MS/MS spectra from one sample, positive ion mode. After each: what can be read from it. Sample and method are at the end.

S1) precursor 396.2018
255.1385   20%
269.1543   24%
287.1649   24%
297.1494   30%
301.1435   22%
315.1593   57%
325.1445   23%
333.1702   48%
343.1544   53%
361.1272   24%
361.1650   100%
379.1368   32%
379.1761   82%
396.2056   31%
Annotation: C20H30NO7+; most likely C20H26O7 as [M+NH4]+. No structure assigned. (p = 0.96). Retention time: 386 s.
Annotated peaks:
255.1385: C17H19O2+
269.1543: C18H21O2+
287.1649: C18H23O3+
297.1494: C19H21O3+ (loss of CH9NO4)
301.1435: C18H21O4+ (loss of C2H9NO3)
315.1593: C19H23O4+ (loss of CH7NO3)
325.1445: C20H21O4+ (loss of H9NO3)
333.1702: C19H25O5+ (loss of CH5NO2)
343.1544: C20H23O5+ (loss of 2 H2O + NH3)
361.1650: C20H25O6+ (loss of H2O + NH3)
379.1761: C20H27O7+ (loss of NH3)
396.2056: C20H30NO7+ precursor

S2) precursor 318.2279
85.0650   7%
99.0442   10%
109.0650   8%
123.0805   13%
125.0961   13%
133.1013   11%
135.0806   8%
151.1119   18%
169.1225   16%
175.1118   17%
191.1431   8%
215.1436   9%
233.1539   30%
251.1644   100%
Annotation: C16H32NO5+; most likely C16H28O5 as [M+NH4]+. No structure assigned. (p = 0.91). Retention time: 387 s.
Annotated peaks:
85.0650: C5H9O+
99.0442: C5H7O2+
109.0650: C7H9O+
123.0805: C8H11O+
125.0961: C8H13O+
133.1013: C10H13+
135.0806: C9H11O+
151.1119: C10H15O+
169.1225: C10H17O2+
191.1431: C13H19O+
215.1436: C15H19O+
233.1539: C15H21O2+ (loss of CH11NO3)
251.1644: C15H23O3+ (loss of CH9NO2)

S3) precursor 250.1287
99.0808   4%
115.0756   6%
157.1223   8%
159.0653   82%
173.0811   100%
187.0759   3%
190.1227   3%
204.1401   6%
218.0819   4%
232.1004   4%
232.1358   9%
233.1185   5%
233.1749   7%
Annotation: C10H20NO6+; most likely C10H16O6 as [M+NH4]+. No structure assigned. (p = 0.98). Retention time: 389 s.
Structure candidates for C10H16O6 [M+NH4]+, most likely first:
1,3-diacetyloxypropan-2-yl propanoate, CCC(=O)OC(COC(C)=O)COC(C)=O (8%)
Glycerol 1-propanoate diacetate, CCC(=O)OCC(COC(C)=O)OC(C)=O (7%)
other (85%)
Annotated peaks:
115.0756: C6H11O2+
157.1223: C9H17O2+ (loss of CH3NO4)
159.0653: C7H11O4+ (loss of C3H9NO2)
173.0811: C8H13O4+ (loss of C2H7NO2)

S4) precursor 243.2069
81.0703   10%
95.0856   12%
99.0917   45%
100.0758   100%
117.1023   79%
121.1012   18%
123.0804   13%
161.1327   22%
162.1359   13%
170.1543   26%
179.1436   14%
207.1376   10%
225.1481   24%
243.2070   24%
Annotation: C13H27N2O2+; most likely C13H26N2O2 as [M+H]+. No structure assigned. (p = 0.95). Retention time: 390 s.
Annotated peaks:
81.0703: C6H9+
95.0856: C7H11+
99.0917: C5H11N2+
100.0758: C5H10NO+
117.1023: C5H13N2O+
121.1012: C9H13+
123.0804: C8H11O+
161.1327: C12H17+ (loss of CH10N2O2)
170.1543: C10H20NO+ (loss of C3H7NO)
179.1436: C12H19O+ (loss of CH8N2O)
243.2070: C13H27N2O2+ precursor

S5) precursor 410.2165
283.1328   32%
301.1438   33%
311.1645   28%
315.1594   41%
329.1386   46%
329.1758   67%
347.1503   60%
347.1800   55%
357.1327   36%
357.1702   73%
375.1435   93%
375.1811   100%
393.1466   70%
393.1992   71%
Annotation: C21H32NO7+; most likely C21H28O7 as [M+NH4]+. No structure assigned. (p = 0.95). Retention time: 390 s.
Annotated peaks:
283.1328: C18H19O3+
301.1438: C18H21O4+
311.1645: C20H23O3+ (loss of CH9NO4)
315.1594: C19H23O4+ (loss of C2H9NO3)
329.1386: C19H21O5+ (loss of C2H11NO2)
329.1758: C20H25O4+ (loss of CH7NO3)
347.1503: C19H23O6+ (loss of C2H9NO)
357.1702: C21H25O5+ (loss of 2 H2O + NH3)
375.1811: C21H27O6+ (loss of H2O + NH3)

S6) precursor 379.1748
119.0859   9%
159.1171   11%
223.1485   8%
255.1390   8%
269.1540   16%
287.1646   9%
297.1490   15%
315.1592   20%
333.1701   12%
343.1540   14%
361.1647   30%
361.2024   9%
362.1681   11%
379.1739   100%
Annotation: Ion formula C20H27O7+; adduct and structure open. (p = 0.90). Retention time: 391 s.
Annotated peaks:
119.0859: C9H11+
159.1171: C12H15+
223.1485: C17H19+
255.1390: C17H19O2+
269.1540: C18H21O2+
287.1646: C18H23O3+ (loss of C2H4O4)
297.1490: C19H21O3+ (loss of CH6O4)
315.1592: C19H23O4+ (loss of CH2O2 + H2O)
333.1701: C19H25O5+ (loss of CH2O2)
343.1540: C20H23O5+ (loss of 2 H2O)
361.1647: C20H25O6+ (loss of H2O)
379.1739: C20H27O7+ precursor

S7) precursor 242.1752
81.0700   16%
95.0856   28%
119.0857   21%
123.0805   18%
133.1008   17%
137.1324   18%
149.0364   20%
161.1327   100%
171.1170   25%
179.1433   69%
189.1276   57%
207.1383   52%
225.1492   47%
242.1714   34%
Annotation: Ion formula C13H24NO3+; adduct and structure open. (p = 0.99). Retention time: 391 s.
Annotated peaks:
81.0700: C6H9+
95.0856: C7H11+
119.0857: C9H11+
123.0805: C8H11O+
133.1008: C10H13+
137.1324: C10H17+
161.1327: C12H17+ (loss of CH7NO3)
171.1170: C13H15+ (loss of H9NO3)
179.1433: C12H19O+ (loss of CH5NO2)
189.1276: C13H17O+ (loss of 2 H2O + NH3)
207.1383: C13H19O2+ (loss of H2O + NH3)
225.1492: C13H21O3+ (loss of NH3)

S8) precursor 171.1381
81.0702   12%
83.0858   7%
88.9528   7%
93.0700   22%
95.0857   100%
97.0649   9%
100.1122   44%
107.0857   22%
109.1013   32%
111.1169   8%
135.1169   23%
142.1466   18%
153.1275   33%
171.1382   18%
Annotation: C10H19O2+; most likely C10H18O2 as [M+H]+. No structure assigned. (p = 0.97). Retention time: 393 s.
Structure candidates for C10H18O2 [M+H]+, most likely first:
3-propan-2-ylheptane-2,6-dione, CC(=O)CCC(C(C)=O)C(C)C (11%)
delta-Decalactone, CCCCCC1CCCC(=O)O1 (8%)
decane-2,9-dione, CC(=O)CCCCCCC(C)=O (4%)
other (77%)
Annotated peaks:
81.0702: C6H9+ (loss of C4H10O2)
83.0858: C6H11+ (loss of C4H8O2)
93.0700: C7H9+ (loss of C3H10O2)
95.0857: C7H11+ (loss of C3H8O2)
97.0649: C6H9O+ (loss of C4H10O)
107.0857: C8H11+ (loss of C2H8O2)
109.1013: C8H13+ (loss of C2H6O2)
111.1169: C8H15+ (loss of C2H4O2)
135.1169: C10H15+ (loss of 2 H2O)
153.1275: C10H17O+ (loss of H2O)
171.1382: C10H19O2+ precursor

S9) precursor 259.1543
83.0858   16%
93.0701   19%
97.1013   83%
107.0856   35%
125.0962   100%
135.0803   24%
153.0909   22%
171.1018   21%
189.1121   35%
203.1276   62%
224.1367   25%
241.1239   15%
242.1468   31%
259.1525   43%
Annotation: Ion formula C13H23O5+; adduct and structure open. (p = 1.00). Retention time: 393 s.
Annotated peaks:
83.0858: C6H11+
93.0701: C7H9+
97.1013: C7H13+
107.0856: C8H11+
125.0962: C8H13O+
135.0803: C9H11O+
153.0909: C9H13O2+
171.1018: C9H15O3+ (loss of C4H8O2)
189.1121: C9H17O4+ (loss of C4H6O)
203.1276: C10H19O4+ (loss of C3H4O)
259.1525: C13H23O5+ precursor

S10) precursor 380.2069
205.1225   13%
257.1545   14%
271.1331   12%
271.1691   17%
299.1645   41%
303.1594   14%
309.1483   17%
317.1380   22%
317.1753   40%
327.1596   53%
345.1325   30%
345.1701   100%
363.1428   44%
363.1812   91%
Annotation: C20H30NO6+; most likely C20H26O6 as [M+NH4]+. No structure assigned. (p = 0.96). Retention time: 395 s.
Annotated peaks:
205.1225: C13H17O2+
257.1545: C17H21O2+
271.1331: C17H19O3+
271.1691: C18H23O2+
299.1645: C19H23O3+ (loss of CH7NO3)
303.1594: C18H23O4+ (loss of C2H7NO2)
309.1483: C20H21O3+ (loss of H9NO3)
317.1380: C18H21O5+ (loss of C2H9NO)
317.1753: C19H25O4+ (loss of CH5NO2)
327.1596: C20H23O4+ (loss of 2 H2O + NH3)
345.1701: C20H25O5+ (loss of H2O + NH3)
363.1812: C20H27O6+ (loss of NH3)

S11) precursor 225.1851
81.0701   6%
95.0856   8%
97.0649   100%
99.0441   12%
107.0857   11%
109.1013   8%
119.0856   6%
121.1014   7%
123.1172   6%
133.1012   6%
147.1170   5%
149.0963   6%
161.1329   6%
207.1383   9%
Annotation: Ion formula C14H25O2+; adduct and structure open. (p = 0.97). Retention time: 396 s.
Annotated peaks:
81.0701: C6H9+
95.0856: C7H11+
97.0649: C6H9O+
99.0441: C5H7O2+
107.0857: C8H11+
109.1013: C8H13+
119.0856: C9H11+
121.1014: C9H13+
123.1172: C9H15+
147.1170: C11H15+ (loss of C3H10O2)
161.1329: C12H17+ (loss of C2H8O2)

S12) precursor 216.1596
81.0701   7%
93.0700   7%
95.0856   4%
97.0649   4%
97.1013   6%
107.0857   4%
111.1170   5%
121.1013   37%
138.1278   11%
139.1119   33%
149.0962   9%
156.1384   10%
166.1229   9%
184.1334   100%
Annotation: C11H22NO3+; most likely C11H21NO3 as [M+H]+. No structure assigned. Class: Fatty Acyls. (p = 1.00). Retention time: 398 s.
Annotated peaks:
81.0701: C6H9+
93.0700: C7H9+
97.0649: C6H9O+
97.1013: C7H13+
111.1170: C8H15+
121.1013: C9H13+ (loss of C2H9NO3)
138.1278: C9H16N+ (loss of C2H6O3)
139.1119: C9H15O+ (loss of C2H7NO2)
149.0962: C10H13O+ (loss of CH9NO2)
156.1384: C9H18NO+ (loss of C2H4O2)
166.1229: C10H16NO+ (loss of CH6O2)
184.1334: C10H18NO2+ (loss of CH4O)

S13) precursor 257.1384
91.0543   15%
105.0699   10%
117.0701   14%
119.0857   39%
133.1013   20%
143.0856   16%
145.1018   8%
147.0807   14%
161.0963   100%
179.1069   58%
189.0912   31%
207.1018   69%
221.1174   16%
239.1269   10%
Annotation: C13H21O5+; most likely C13H20O5 as [M+H]+. No structure assigned. (p = 0.95). Retention time: 398 s.
Annotated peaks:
91.0543: C7H7+
105.0699: C8H9+
117.0701: C9H9+
119.0857: C9H11+
133.1013: C10H13+
143.0856: C11H11+
145.1018: C11H13+
147.0807: C10H11O+
161.0963: C11H13O+ (loss of C2H8O4)
179.1069: C11H15O2+ (loss of C2H6O3)
189.0912: C12H13O2+ (loss of CH8O3)
207.1018: C12H15O3+ (loss of CH6O2)
221.1174: C13H17O3+ (loss of 2 H2O)

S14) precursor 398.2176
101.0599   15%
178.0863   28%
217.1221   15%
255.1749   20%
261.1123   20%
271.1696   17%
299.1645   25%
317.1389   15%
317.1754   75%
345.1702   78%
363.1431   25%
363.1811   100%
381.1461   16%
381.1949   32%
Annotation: Ion formula C20H32NO7+; adduct and structure open. (p = 1.00). Retention time: 399 s.
Annotated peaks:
101.0599: C5H9O2+
178.0863: C10H12NO2+
217.1221: C14H17O2+
255.1749: C18H23O+
271.1696: C18H23O2+
299.1645: C19H23O3+ (loss of CH9NO4)
317.1389: C18H21O5+ (loss of C2H11NO2)
317.1754: C19H25O4+ (loss of CH7NO3)
345.1702: C20H25O5+ (loss of 2 H2O + NH3)
363.1811: C20H27O6+ (loss of H2O + NH3)

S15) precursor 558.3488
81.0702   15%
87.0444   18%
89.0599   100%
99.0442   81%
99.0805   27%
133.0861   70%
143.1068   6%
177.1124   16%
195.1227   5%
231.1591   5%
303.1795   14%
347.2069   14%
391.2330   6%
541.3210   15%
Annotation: C25H52NO12+; most likely C25H48O12 as [M+NH4]+. No structure assigned. (p = 0.99). Retention time: 399 s.
Annotated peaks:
81.0702: C6H9+
87.0444: C4H7O2+
89.0599: C4H9O2+
99.0442: C5H7O2+
99.0805: C6H11O+
133.0861: C6H13O3+
143.1068: C8H15O2+
177.1124: C8H17O4+
195.1227: C8H19O5+
231.1591: C12H23O4+
541.3210: C25H49O12+ (loss of NH3)

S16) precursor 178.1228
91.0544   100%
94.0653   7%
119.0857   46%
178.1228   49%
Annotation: Ion formula C11H16NO+; adduct and structure open. Class: Benzene and substituted derivatives. (p = 0.99). Retention time: 400 s.
Annotated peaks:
91.0544: C7H7+ (loss of C4H9NO)
94.0653: C6H8N+ (loss of C5H8O)
119.0857: C9H11+ (loss of C2H5NO)
178.1228: C11H16NO+ precursor

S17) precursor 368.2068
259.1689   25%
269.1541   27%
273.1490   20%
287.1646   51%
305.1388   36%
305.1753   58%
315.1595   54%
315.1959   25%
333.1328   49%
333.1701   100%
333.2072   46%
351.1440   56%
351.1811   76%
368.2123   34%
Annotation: C19H30NO6+; most likely C19H26O6 as [M+NH4]+. No structure assigned. (p = 0.97). Retention time: 400 s.
Annotated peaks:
259.1689: C17H23O2+
269.1541: C18H21O2+ (loss of CH9NO4)
273.1490: C17H21O3+ (loss of C2H9NO3)
287.1646: C18H23O3+ (loss of CH7NO3)
305.1388: C17H21O5+ (loss of C2H9NO)
305.1753: C18H25O4+ (loss of CH5NO2)
315.1595: C19H23O4+ (loss of 2 H2O + NH3)
333.1701: C19H25O5+ (loss of H2O + NH3)
351.1811: C19H27O6+ (loss of NH3)

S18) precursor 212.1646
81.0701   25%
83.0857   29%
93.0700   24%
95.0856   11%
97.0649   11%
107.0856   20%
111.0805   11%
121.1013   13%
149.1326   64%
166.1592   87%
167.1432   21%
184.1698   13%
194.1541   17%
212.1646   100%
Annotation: Ion formula C12H22NO2+; adduct and structure open. (p = 1.00). Retention time: 402 s.
Annotated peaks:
81.0701: C6H9+
83.0857: C6H11+
93.0700: C7H9+
95.0856: C7H11+
97.0649: C6H9O+
107.0856: C8H11+
111.0805: C7H11O+
121.1013: C9H13+ (loss of C3H9NO2)
149.1326: C11H17+ (loss of CH5NO2)
166.1592: C11H20N+ (loss of CH2O2)
167.1432: C11H19O+ (loss of CH3NO)
184.1698: C11H22NO+ (loss of CO)
194.1541: C12H20NO+ (loss of H2O)
212.1646: C12H22NO2+ precursor

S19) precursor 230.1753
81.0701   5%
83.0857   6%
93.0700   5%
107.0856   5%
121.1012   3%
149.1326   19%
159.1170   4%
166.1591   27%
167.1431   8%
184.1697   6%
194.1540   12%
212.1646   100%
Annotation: C12H24NO3+; most likely C12H23NO3 as [M+H]+. No structure assigned. Class: Fatty Acyls. (p = 0.98). Retention time: 402 s.
Structure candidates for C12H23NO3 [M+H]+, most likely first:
12-amino-12-oxododecanoic acid, NC(=O)CCCCCCCCCCC(=O)O (in silico) (21%)
other (79%)
Annotated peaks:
81.0701: C6H9+
83.0857: C6H11+
93.0700: C7H9+
107.0856: C8H11+
149.1326: C11H17+ (loss of CH7NO3)
166.1591: C11H20N+ (loss of CH2O2 + H2O)
167.1431: C11H19O+ (loss of CH5NO2)
184.1697: C11H22NO+ (loss of CH2O2)
194.1540: C12H20NO+ (loss of 2 H2O)
212.1646: C12H22NO2+ (loss of H2O)

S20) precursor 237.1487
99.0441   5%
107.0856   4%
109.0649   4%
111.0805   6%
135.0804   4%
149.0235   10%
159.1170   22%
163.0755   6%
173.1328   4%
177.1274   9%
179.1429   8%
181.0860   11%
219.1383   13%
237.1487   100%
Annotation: C14H21O3+; most likely C14H20O3 as [M+H]+. No structure assigned. (p = 0.88). Retention time: 403 s.
Annotated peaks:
99.0441: C5H7O2+
107.0856: C8H11+
109.0649: C7H9O+
111.0805: C7H11O+
135.0804: C9H11O+
159.1170: C12H15+ (loss of C2H6O3)
163.0755: C10H11O2+ (loss of C4H10O)
173.1328: C13H17+ (loss of CH2O2 + H2O)
177.1274: C12H17O+ (loss of C2H4O2)
179.1429: C12H19O+ (loss of C2H2O2)
181.0860: C10H13O3+ (loss of C4H8)
219.1383: C14H19O2+ (loss of H2O)
237.1487: C14H21O3+ precursor

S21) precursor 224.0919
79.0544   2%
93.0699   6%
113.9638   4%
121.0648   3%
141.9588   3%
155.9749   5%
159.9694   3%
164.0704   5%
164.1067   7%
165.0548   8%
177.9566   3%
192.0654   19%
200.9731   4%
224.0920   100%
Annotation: Ion formula C11H14NO4+; adduct and structure open. (p = 0.97). Retention time: 403 s.
Annotated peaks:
79.0544: C6H7+
93.0699: C7H9+
121.0648: C8H9O+
164.0704: C9H10NO2+ (loss of C2H4O2)
165.0548: C9H9O3+ (loss of C2H5NO)
192.0654: C10H10NO3+ (loss of CH4O)
224.0920: C11H14NO4+ precursor

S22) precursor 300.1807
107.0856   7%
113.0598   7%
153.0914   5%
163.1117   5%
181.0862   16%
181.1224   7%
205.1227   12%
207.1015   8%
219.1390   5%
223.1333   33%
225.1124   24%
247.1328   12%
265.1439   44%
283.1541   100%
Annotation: C15H26NO5+; most likely C15H22O5 as [M+NH4]+. No structure assigned. (p = 0.99). Retention time: 404 s.
Annotated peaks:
107.0856: C8H11+
113.0598: C6H9O2+
153.0914: C9H13O2+
163.1117: C11H15O+
181.0862: C10H13O3+
181.1224: C11H17O2+
205.1227: C13H17O2+ (loss of C2H9NO3)
207.1015: C12H15O3+ (loss of C3H11NO2)
219.1390: C14H19O2+ (loss of CH7NO3)
223.1333: C13H19O3+ (loss of C2H7NO2)
225.1124: C12H17O4+ (loss of C3H9NO)
247.1328: C15H19O3+ (loss of 2 H2O + NH3)
265.1439: C15H21O4+ (loss of H2O + NH3)
283.1541: C15H23O5+ (loss of NH3)

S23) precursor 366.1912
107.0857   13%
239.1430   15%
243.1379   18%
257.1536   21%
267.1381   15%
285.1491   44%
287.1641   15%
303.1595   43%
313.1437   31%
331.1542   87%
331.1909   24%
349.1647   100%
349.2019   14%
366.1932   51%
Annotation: Ion formula C19H28NO6+; adduct and structure open. (p = 1.00). Retention time: 404 s.
Annotated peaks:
107.0857: C8H11+
239.1430: C17H19O+
243.1379: C16H19O2+
257.1536: C17H21O2+
267.1381: C18H19O2+ (loss of CH9NO4)
285.1491: C18H21O3+ (loss of CH7NO3)
287.1641: C18H23O3+ (loss of CH5NO3)
303.1595: C18H23O4+ (loss of CH5NO2)
313.1437: C19H21O4+ (loss of 2 H2O + NH3)
331.1542: C19H23O5+ (loss of H2O + NH3)
349.1647: C19H25O6+ (loss of NH3)
366.1932: C19H28NO6+ precursor

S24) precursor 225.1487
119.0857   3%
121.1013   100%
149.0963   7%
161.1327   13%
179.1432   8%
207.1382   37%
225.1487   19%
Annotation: C13H21O3+; most likely C13H20O3 as [M+H]+. No structure assigned. (p = 0.93). Retention time: 405 s.
Annotated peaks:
121.1013: C9H13+
149.0963: C10H13O+ (loss of C3H8O2)
161.1327: C12H17+ (loss of CH2O2 + H2O)
179.1432: C12H19O+ (loss of CH2O2)
207.1382: C13H19O2+ (loss of H2O)
225.1487: C13H21O3+ precursor

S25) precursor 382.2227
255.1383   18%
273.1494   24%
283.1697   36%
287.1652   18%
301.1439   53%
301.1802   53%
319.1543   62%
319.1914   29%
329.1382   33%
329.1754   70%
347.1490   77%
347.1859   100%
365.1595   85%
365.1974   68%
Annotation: C20H32NO6+; most likely C20H28O6 as [M+NH4]+. No structure assigned. (p = 0.96). Retention time: 406 s.
Annotated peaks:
255.1383: C17H19O2+
273.1494: C17H21O3+
283.1697: C19H23O2+ (loss of CH9NO4)
287.1652: C18H23O3+ (loss of C2H9NO3)
301.1439: C18H21O4+ (loss of C2H11NO2)
301.1802: C19H25O3+ (loss of CH7NO3)
319.1543: C18H23O5+ (loss of C2H9NO)
319.1914: C19H27O4+ (loss of CH5NO2)
329.1754: C20H25O4+ (loss of 2 H2O + NH3)
347.1859: C20H27O5+ (loss of H2O + NH3)

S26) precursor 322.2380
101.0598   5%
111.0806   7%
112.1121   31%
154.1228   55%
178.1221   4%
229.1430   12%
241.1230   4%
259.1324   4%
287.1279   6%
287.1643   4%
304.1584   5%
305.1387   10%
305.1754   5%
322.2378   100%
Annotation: Ion formula C19H32NO3+; adduct and structure open. (p = 0.97). Retention time: 407 s.
Annotated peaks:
101.0598: C5H9O2+
111.0806: C7H11O+
112.1121: C7H14N+
154.1228: C9H16NO+
178.1221: C11H16NO+
322.2378: C19H32NO3+ precursor

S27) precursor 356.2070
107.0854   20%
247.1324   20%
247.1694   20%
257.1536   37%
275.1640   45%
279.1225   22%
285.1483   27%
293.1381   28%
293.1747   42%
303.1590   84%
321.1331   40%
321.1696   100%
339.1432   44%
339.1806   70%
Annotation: C18H30NO6+; most likely C18H26O6 as [M+NH4]+. No structure assigned. (p = 0.97). Retention time: 407 s.
Annotated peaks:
107.0854: C8H11+
247.1324: C15H19O3+
247.1694: C16H23O2+
257.1536: C17H21O2+ (loss of CH9NO4)
275.1640: C17H23O3+ (loss of CH7NO3)
279.1225: C15H19O5+ (loss of C3H11NO)
285.1483: C18H21O3+ (loss of H9NO3)
293.1381: C16H21O5+ (loss of C2H9NO)
293.1747: C17H25O4+ (loss of CH5NO2)
303.1590: C18H23O4+ (loss of 2 H2O + NH3)
321.1696: C18H25O5+ (loss of H2O + NH3)
339.1806: C18H27O6+ (loss of NH3)

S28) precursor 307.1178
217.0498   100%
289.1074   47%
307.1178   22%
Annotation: C16H19O6+; most likely C16H18O6 as [M+H]+. No structure assigned. (p = 0.94). Retention time: 408 s.
Annotated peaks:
217.0498: C12H9O4+ (loss of C4H10O2)
289.1074: C16H17O5+ (loss of H2O)
307.1178: C16H19O6+ precursor

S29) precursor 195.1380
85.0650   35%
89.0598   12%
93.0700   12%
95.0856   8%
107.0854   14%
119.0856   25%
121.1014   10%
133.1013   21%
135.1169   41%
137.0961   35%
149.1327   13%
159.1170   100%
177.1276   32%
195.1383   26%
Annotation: Ion formula C12H19O2+; adduct and structure open. (p = 1.00). Retention time: 409 s.
Annotated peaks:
85.0650: C5H9O+
93.0700: C7H9+
95.0856: C7H11+
107.0854: C8H11+ (loss of C4H8O2)
119.0856: C9H11+ (loss of C3H8O2)
121.1014: C9H13+ (loss of C3H6O2)
133.1013: C10H13+ (loss of C2H6O2)
135.1169: C10H15+ (loss of C2H4O2)
137.0961: C9H13O+ (loss of C3H6O)
149.1327: C11H17+ (loss of CH2O2)
159.1170: C12H15+ (loss of 2 H2O)
177.1276: C12H17O+ (loss of H2O)
195.1383: C12H19O2+ precursor

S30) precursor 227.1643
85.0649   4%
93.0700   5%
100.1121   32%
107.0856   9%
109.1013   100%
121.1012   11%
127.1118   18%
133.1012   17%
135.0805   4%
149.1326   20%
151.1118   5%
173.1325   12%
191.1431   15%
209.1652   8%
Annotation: C13H23O3+; most likely C13H22O3 as [M+H]+. No structure assigned. (p = 0.91). Retention time: 410 s.
Annotated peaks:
85.0649: C5H9O+
93.0700: C7H9+
107.0856: C8H11+
109.1013: C8H13+
121.1012: C9H13+
127.1118: C8H15O+
133.1012: C10H13+ (loss of C3H10O3)
149.1326: C11H17+ (loss of C2H6O3)
151.1118: C10H15O+ (loss of C3H8O2)
173.1325: C13H17+ (loss of 3 H2O)
191.1431: C13H19O+ (loss of 2 H2O)

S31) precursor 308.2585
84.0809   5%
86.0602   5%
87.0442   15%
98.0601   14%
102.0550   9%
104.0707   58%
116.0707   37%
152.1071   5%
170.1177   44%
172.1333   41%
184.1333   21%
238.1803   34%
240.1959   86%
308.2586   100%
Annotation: Ion formula C19H34NO2+; adduct and structure open. (p = 1.00). Retention time: 410 s.
Annotated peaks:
84.0809: C5H10N+
86.0602: C4H8NO+
87.0442: C4H7O2+
98.0601: C5H8NO+
102.0550: C4H8NO2+
104.0707: C4H10NO2+
116.0707: C5H10NO2+
152.1071: C9H14NO+
170.1177: C9H16NO2+
172.1333: C9H18NO2+
184.1333: C10H18NO2+
238.1803: C14H24NO2+ (loss of C5H10)
240.1959: C14H26NO2+ (loss of C5H8)
308.2586: C19H34NO2+ precursor

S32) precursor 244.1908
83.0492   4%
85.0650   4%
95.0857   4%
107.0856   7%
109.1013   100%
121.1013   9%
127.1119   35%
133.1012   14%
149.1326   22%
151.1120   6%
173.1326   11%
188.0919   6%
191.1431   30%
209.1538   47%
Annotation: Ion formula C13H26NO3+; adduct and structure open. (p = 1.00). Retention time: 411 s.
Annotated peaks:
85.0650: C5H9O+
107.0856: C8H11+
109.1013: C8H13+
121.1013: C9H13+
127.1119: C8H15O+
133.1012: C10H13+
149.1326: C11H17+ (loss of C2H9NO3)
151.1120: C10H15O+ (loss of C3H11NO2)
173.1326: C13H17+ (loss of H9NO3)
191.1431: C13H19O+ (loss of 2 H2O + NH3)
209.1538: C13H21O2+ (loss of H2O + NH3)

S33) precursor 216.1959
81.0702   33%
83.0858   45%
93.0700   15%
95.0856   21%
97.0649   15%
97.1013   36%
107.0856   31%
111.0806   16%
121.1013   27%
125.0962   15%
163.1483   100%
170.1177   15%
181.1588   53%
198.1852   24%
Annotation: Ion formula C12H26NO2+; adduct and structure open. (p = 1.00). Retention time: 412 s.
Annotated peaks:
81.0702: C6H9+
83.0858: C6H11+
93.0700: C7H9+
95.0856: C7H11+
97.0649: C6H9O+
97.1013: C7H13+
107.0856: C8H11+
111.0806: C7H11O+
121.1013: C9H13+ (loss of C3H13NO2)
163.1483: C12H19+ (loss of 2 H2O + NH3)
181.1588: C12H21O+ (loss of H2O + NH3)
198.1852: C12H24NO+ (loss of H2O)

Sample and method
Source given for the study: environmental samples
Instrument: Q Exactive
Run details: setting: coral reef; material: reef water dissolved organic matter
Dataset: Moorea2021 Diel PearlJam Recharge
Accession: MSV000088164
